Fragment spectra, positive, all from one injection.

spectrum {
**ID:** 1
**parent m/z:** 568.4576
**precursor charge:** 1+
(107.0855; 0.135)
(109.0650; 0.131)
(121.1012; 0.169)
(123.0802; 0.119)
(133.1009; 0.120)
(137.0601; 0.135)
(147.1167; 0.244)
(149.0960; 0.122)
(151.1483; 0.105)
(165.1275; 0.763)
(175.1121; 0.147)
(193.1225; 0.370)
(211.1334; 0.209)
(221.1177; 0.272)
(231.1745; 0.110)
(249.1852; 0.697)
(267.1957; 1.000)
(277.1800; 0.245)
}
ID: C33H62NO6+; most likely C33H58O6 as [M+NH4]+. No structure assigned. Estimated probability 0.99. Retention time: 12.5 min.
Annotated peaks: 277.1800 = C17H25O3+ | 267.1957 = C16H27O3+ | 249.1852 = C16H25O2+ | 231.1745 = C16H23O+ | 221.1177 = C13H17O3+ | 211.1334 = C12H19O3+ | 193.1225 = C12H17O2+ | 175.1121 = C12H15O+ | 165.1275 = C11H17O+ | 151.1483 = C11H19+ | 149.0960 = C10H13O+ | 147.1167 = C11H15+ | 137.0601 = C8H9O2+ | 109.0650 = C7H9O+ | 107.0855 = C8H11+

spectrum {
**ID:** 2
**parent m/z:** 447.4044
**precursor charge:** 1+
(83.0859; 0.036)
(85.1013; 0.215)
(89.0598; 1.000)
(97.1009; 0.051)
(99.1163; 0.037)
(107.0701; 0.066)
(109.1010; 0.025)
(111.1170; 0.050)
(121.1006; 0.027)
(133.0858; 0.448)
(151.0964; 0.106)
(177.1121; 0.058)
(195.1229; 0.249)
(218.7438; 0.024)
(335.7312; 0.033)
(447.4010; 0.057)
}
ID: C26H55O5+; most likely C26H54O5 as [M+H]+. No structure assigned. Estimated probability 0.94. Retention time: 12.7 min.
Structure candidates for C26H54O5 [M+H]+, most likely first: 2-[2-[2-(2-octadecoxyethoxy)ethoxy]ethoxy]ethanol, CCCCCCCCCCCCCCCCCCOCCOCCOCCOCCO, p=0.49 | none of these, p=0.51
Annotated peaks: 447.4010 = C26H55O5+ (precursor) | 195.1229 = C8H19O5+ | 151.0964 = C6H15O4+ | 111.1170 = C8H15+ | 107.0701 = C4H11O3+ | 97.1009 = C7H13+ | 85.1013 = C6H13+

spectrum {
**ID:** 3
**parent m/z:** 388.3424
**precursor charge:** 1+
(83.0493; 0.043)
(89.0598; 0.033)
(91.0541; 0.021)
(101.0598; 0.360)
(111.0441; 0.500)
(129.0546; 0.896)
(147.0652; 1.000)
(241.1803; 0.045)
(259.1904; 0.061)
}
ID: Composition C22H46NO4+; not identified further. Class: Fatty Acyls. Estimated probability 1.00. Retention time: 11.9 min.
Annotated peaks: 259.1904 = C14H27O4+ | 147.0652 = C6H11O4+ | 129.0546 = C6H9O3+ | 111.0441 = C6H7O2+ | 101.0598 = C5H9O2+ | 83.0493 = C5H7O+

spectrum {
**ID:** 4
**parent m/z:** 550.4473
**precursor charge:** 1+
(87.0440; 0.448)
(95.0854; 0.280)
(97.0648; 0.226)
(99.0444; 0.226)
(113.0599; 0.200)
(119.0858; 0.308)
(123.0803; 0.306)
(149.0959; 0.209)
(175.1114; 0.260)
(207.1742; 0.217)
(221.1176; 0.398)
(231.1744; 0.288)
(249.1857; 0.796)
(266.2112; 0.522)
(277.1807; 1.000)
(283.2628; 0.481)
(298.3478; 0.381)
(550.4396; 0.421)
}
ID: Best ion formula, uncertain: C33H60NO5+. Estimated probability 0.83. Retention time: 12.3 min.
Annotated peaks: 298.3478 = C20H44N+ | 283.2628 = C18H35O2+ | 277.1807 = C17H25O3+ | 266.2112 = C16H28NO2+ | 249.1857 = C16H25O2+ | 231.1744 = C16H23O+ | 221.1176 = C13H17O3+ | 207.1742 = C14H23O+ | 175.1114 = C12H15O+ | 149.0959 = C10H13O+ | 119.0858 = C9H11+ | 113.0599 = C6H9O2+ | 99.0444 = C5H7O2+ | 97.0648 = C6H9O+ | 95.0854 = C7H11+ | 87.0440 = C4H7O2+

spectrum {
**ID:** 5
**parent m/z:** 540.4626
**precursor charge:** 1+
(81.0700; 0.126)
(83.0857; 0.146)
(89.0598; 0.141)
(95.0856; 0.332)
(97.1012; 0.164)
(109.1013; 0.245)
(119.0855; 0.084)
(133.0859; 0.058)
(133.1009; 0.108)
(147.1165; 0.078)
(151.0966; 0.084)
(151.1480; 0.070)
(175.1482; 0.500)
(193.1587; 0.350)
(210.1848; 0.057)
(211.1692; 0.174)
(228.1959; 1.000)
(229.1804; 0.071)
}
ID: Best ion formula, uncertain: C32H62NO5+. Estimated probability 0.76. Retention time: 12.7 min.
Annotated peaks: 229.1804 = C13H25O3+ | 228.1959 = C13H26NO2+ | 211.1692 = C13H23O2+ | 210.1848 = C13H24NO+ | 193.1587 = C13H21O+ | 175.1482 = C13H19+ | 151.1480 = C11H19+ | 151.0966 = C6H15O4+ | 147.1165 = C11H15+ | 119.0855 = C9H11+ | 109.1013 = C8H13+ | 97.1012 = C7H13+ | 95.0856 = C7H11+ | 83.0857 = C6H11+ | 81.0700 = C6H9+

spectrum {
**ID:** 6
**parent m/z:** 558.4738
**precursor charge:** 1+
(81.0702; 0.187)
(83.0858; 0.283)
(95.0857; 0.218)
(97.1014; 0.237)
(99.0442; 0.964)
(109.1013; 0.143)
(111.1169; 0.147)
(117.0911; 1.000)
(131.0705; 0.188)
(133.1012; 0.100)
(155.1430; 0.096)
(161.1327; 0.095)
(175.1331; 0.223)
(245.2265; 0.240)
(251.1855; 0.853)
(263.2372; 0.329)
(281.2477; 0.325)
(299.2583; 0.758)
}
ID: Best ion formula, uncertain: C32H64NO6+. Estimated probability 0.82. Retention time: 12.2 min.
Annotated peaks: 299.2583 = C18H35O3+ | 281.2477 = C18H33O2+ | 263.2372 = C18H31O+ | 251.1855 = C12H27O5+ | 245.2265 = C18H29+ | 175.1331 = C9H19O3+ | 161.1327 = C12H17+ | 155.1430 = C10H19O+ | 131.0705 = C6H11O3+ | 117.0911 = C6H13O2+ | 111.1169 = C8H15+ | 109.1013 = C8H13+ | 99.0442 = C5H7O2+ | 97.1014 = C7H13+ | 95.0857 = C7H11+ | 83.0858 = C6H11+ | 81.0702 = C6H9+

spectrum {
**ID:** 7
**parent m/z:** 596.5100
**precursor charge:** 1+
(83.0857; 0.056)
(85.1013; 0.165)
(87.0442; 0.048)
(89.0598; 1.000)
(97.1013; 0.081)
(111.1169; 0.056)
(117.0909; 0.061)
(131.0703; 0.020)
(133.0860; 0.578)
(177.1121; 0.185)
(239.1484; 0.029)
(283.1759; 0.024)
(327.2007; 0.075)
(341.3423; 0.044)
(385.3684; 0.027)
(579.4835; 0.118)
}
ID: C32H70NO8+; most likely C32H66O8 as [M+NH4]+. No structure assigned. Class: Organooxygen compounds. Estimated probability 0.96. Retention time: 12.6 min.
Structure candidates for C32H66O8 [M+NH4]+, most likely first: CCCCCCCCCCCCCCCCCCOCCOCCOCCOCCOCCOCCOCCO, p=0.51 | none of these, p=0.49
Annotated peaks: 579.4835 = C32H67O8+ loss of NH3 | 327.2007 = C14H31O8+ | 117.0909 = C6H13O2+ | 111.1169 = C8H15+ | 97.1013 = C7H13+ | 87.0442 = C4H7O2+ | 85.1013 = C6H13+ | 83.0857 = C6H11+

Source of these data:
Source given for the study: environmental samples
MS platform: Q Exactive
Preparation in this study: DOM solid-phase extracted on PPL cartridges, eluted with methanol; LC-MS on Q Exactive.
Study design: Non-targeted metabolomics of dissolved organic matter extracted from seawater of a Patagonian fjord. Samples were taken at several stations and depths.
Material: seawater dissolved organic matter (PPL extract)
Extract: PPL solid-phase extraction, methanol
Setting: water depth 900 m
Title: DOM - Patagonia Fjord
Repository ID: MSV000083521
